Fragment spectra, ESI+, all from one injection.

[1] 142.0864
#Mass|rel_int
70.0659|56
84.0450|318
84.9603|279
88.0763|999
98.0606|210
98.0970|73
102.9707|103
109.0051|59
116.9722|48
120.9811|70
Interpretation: Fragments: 88.0763 C4H10NO+, 84.0450 C4H6NO+. Composition C7H12NO2+; not identified further. (p = 0.98). Observed at 7.7 min.

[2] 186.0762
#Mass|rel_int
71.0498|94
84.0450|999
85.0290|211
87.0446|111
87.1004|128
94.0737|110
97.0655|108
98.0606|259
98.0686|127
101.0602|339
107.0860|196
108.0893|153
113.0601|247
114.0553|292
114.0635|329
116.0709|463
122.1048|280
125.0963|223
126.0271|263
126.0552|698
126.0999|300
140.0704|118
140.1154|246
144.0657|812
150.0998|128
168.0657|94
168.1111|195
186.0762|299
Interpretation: Composition C8H12NO4+; not identified further. Class: Carboxylic acids and derivatives. (p = 1.00). Observed at 8.1 min.
Candidates, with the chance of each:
N2-Acetyl-aminoadipate, CC(=O)NC(CCCC(=O)O)C(=O)O as [M+H-H2O]+, p=0.06
methyl 1-acetyl-5-oxopyrrolidine-2-carboxylate, COC(=O)C1CCC(=O)N1C(C)=O as [M+H]+, p=0.04
not listed, p=0.90

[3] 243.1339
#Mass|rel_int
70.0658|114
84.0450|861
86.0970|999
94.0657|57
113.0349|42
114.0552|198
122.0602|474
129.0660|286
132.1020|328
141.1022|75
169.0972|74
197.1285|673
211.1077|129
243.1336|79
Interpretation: Likely formula C11H18N2O4 ([M+H]+, ion C11H19N2O4+). Class: Carboxylic acids and derivatives. (p = 0.80). Observed at 8.5 min.
Candidates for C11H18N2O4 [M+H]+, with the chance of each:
3-(5-butan-2-yl-3,6-dioxopiperazin-2-yl)propanoic acid, CCC(C)C1NC(=O)C(CCC(=O)O)NC1=O, p=0.04
PyroglutamylIsoleucine, CCC(C)C(NC(=O)C1CCC(=O)N1)C(=O)O, p=0.04
Pyroglutamylleucine, CC(C)CC(NC(=O)C1CCC(=O)N1)C(=O)O, p=0.04
not listed, p=0.88

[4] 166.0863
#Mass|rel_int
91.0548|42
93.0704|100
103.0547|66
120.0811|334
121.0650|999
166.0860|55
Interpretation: Main product ions: 121.0650 C8H9O+, 120.0811 C8H10N+. Composition C9H12NO2+; not identified further. (p = 1.00). Observed at 8.2 min.

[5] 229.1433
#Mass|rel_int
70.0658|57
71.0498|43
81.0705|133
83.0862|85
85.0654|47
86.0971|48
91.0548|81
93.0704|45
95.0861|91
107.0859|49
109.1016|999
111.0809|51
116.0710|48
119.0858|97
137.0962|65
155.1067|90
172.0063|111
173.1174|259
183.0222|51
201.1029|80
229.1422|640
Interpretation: Unknown. Observed at 9.0 min.

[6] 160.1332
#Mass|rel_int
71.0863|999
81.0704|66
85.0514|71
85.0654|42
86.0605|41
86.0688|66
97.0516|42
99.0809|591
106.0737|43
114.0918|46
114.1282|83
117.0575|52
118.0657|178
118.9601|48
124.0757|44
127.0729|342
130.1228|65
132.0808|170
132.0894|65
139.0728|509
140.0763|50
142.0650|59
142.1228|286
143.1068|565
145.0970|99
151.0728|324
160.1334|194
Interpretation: Composition C8H18NO2+; not identified further. (p = 1.00). Observed at 8.6 min.

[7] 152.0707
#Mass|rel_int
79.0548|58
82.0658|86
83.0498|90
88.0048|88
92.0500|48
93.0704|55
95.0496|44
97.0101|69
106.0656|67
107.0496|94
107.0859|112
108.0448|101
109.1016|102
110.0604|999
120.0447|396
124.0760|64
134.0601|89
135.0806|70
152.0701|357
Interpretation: Assigned ions: 120.0447 C7H6NO+, 110.0604 C6H8NO+. Composition C8H10NO2+; not identified further. (p = 1.00). Observed at 8.3 min.

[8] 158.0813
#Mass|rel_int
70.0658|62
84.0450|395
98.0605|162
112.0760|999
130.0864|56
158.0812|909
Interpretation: Composition C7H12NO3+; not identified further. Class: Carboxylic acids and derivatives. (p = 1.00). Observed at 7.8 min.
Candidates, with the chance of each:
2-(ethylamino)pentanedioic acid, CCNC(CCC(=O)O)C(=O)O as [M+H-H2O]+, p=0.10
1-ethyl-5-oxopyrrolidine-2-carboxylic acid, CCN1C(=O)CCC1C(=O)O as [M+H]+, p=0.06
not listed, p=0.84

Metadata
Organisms in the study include: Fungi, Bacteria, Eukaryota
Study design: Ocean sediments from the Arctic and the Gulf of Maine were profiled by untargeted metabolomics. The runs are single environmental samples with no treatment groups.
Preparation in this study: Sediment extracts analysed by UHPLC coupled to Q Exactive Orbitrap mass spectrometer.
Run details: material: ocean sediment; method: UHPLC Q Exactive Orbitrap
Project: Ocean Sediments
